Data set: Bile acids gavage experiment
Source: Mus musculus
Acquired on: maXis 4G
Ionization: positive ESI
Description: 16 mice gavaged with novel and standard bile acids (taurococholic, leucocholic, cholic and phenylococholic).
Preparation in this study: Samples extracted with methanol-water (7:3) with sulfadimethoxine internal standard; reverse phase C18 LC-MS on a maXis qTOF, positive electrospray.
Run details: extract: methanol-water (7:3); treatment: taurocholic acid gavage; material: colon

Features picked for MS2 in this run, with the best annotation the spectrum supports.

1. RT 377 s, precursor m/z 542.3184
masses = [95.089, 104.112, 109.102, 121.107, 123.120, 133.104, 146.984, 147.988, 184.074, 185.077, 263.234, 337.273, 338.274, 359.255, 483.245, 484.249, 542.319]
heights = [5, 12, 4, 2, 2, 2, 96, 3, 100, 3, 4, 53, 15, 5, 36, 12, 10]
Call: Composition C26H50NNaO7P+; not identified further. Likely class: Glycerophospholipids. (p = 1.00).
Fragment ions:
- 146.984: C4H4O4P+
- 359.255: C21H36NaO3+
- 542.319: C26H50NNaO7P+ precursor

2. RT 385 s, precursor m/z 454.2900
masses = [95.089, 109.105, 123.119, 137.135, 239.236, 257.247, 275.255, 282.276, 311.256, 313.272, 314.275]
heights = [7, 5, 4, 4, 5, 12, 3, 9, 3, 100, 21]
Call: Level 3: LPE 16:0 | C21H44NO7P | [M+H]+. Branching and the place of the chain on the backbone are not determined.
Fragment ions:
- 257.247: C16H33O2+
- 313.272: C19H37O3+

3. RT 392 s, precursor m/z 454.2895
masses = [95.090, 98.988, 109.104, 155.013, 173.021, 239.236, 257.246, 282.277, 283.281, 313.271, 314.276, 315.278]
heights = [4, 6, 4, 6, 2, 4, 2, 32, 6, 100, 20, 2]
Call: Lipid: LPE 16:0 (C21H44NO7P, [M+H]+).

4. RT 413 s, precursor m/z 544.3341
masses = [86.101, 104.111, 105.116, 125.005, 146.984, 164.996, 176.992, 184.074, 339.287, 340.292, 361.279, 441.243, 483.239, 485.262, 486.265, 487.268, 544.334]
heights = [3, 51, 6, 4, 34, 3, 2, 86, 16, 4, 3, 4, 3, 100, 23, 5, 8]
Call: Likely formula C26H52NO7P ([M+Na]+, ion C26H52NNaO7P+). Likely class: Glycerophospholipids. (p = 0.99).
Fragment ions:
- 146.984: C4H4O4P+
- 339.287: C19H40NaO3+
- 485.262: C23H43NaO7P+
- 544.334: C26H52NNaO7P+ precursor

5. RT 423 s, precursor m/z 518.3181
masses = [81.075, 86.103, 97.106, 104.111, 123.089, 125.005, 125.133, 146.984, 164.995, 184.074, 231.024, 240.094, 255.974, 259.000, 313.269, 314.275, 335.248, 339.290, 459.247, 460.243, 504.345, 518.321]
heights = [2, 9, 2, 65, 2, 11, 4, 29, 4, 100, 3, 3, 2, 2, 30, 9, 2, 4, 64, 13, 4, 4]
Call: Composition C24H50NNaO7P+; not identified further. Likely class: Glycerophospholipids. (p = 1.00).
Fragment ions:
- 125.133: C9H17+
- 146.984: C4H4O4P+
- 339.290: C21H39O3+
- 459.247: C21H41NaO7P+
- 460.243: C20H40NNaO7P+
- 518.321: C24H50NNaO7P+ precursor

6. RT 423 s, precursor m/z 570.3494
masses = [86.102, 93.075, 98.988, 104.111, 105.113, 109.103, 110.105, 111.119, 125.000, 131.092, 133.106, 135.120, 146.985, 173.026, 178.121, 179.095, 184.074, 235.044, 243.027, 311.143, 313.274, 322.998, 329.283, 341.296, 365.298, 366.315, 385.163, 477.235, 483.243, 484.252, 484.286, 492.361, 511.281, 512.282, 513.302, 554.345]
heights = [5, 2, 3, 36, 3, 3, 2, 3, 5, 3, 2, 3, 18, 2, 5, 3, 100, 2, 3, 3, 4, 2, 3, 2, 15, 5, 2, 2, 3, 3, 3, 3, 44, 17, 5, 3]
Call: Composition C28H54NNaO7P+; not identified further. Likely class: Glycerophospholipids. (p = 0.97).
Fragment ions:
- 178.121: C9H17NNaO+
- 313.274: C19H37O3+
- 511.281: C25H45NaO7P+

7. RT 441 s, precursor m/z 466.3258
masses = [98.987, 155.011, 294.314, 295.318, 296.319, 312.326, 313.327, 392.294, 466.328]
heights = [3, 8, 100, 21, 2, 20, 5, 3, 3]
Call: Composition C23H49NO6P+; not identified further. Likely class: Glycerophospholipids. (p = 1.00).
Fragment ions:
- 155.011: C3H8O5P+
- 294.314: C20H40N+
- 312.326: C20H42NO+
- 466.328: C23H49NO6P+ precursor

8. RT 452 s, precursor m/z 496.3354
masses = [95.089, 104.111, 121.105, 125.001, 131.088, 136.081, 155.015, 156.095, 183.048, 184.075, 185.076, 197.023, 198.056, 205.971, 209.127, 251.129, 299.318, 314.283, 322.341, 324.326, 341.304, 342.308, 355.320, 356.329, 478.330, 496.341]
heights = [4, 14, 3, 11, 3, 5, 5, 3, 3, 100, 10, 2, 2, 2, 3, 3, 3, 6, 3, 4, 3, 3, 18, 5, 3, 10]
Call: Composition C24H51NO7P+; not identified further. (p = 0.99).
Fragment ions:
- 184.075: C12H10NO+
- 314.283: C22H36N+
- 355.320: C22H43O3+
- 496.341: C24H51NO7P+ precursor

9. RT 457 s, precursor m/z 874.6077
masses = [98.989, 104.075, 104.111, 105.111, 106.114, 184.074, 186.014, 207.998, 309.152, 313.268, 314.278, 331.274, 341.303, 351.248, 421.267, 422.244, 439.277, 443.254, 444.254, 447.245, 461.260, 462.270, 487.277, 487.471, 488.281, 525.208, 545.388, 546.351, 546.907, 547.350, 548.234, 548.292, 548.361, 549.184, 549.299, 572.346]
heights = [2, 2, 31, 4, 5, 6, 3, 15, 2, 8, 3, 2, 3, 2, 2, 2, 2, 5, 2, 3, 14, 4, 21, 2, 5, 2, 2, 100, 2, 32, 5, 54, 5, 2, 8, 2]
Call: Unassigned.

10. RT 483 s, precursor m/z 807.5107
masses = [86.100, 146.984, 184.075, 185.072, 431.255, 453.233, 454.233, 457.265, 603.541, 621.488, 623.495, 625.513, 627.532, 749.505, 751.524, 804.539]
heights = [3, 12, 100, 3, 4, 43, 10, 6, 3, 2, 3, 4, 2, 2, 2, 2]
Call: No annotation.

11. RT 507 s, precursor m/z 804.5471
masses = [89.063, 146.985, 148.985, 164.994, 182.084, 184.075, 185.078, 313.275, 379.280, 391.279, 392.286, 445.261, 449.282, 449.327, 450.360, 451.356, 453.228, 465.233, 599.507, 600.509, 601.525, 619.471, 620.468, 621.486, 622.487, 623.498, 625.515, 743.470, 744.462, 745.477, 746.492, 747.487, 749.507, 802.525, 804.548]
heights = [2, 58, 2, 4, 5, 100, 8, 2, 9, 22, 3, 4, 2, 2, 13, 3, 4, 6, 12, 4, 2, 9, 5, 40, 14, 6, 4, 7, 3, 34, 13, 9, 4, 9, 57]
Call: Composition C44H80NNaO8P+; not identified further. Likely class: Glycerophospholipids. (p = 0.98).
Fragment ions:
- 146.985: C4H4O4P+
- 184.075: C12H10NO+
- 745.477: C41H71NaO8P+
- 804.548: C44H80NNaO8P+ precursor

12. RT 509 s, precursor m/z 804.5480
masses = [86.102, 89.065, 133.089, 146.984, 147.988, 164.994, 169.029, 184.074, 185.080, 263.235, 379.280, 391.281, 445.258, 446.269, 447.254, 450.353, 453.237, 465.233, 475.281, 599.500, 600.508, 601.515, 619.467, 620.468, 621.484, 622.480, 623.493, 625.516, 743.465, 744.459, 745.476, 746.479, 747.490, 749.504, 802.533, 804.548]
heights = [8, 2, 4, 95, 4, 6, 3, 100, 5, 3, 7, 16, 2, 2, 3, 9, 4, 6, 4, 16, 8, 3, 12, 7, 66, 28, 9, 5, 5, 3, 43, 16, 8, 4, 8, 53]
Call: Composition C44H80NNaO8P+; not identified further. Likely class: Glycerophospholipids. (p = 0.98).
Fragment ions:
- 146.984: C4H4O4P+
- 391.281: C22H40NaO4+
- 450.353: C25H49NNaO4+
- 453.237: C22H39NaO6P+
- 599.500: C37H68NaO4+
- 600.508: C33H72NNaO4P+
- 745.476: C41H71NaO8P+
- 747.490: C41H73NaO8P+
- 804.548: C44H80NNaO8P+ precursor
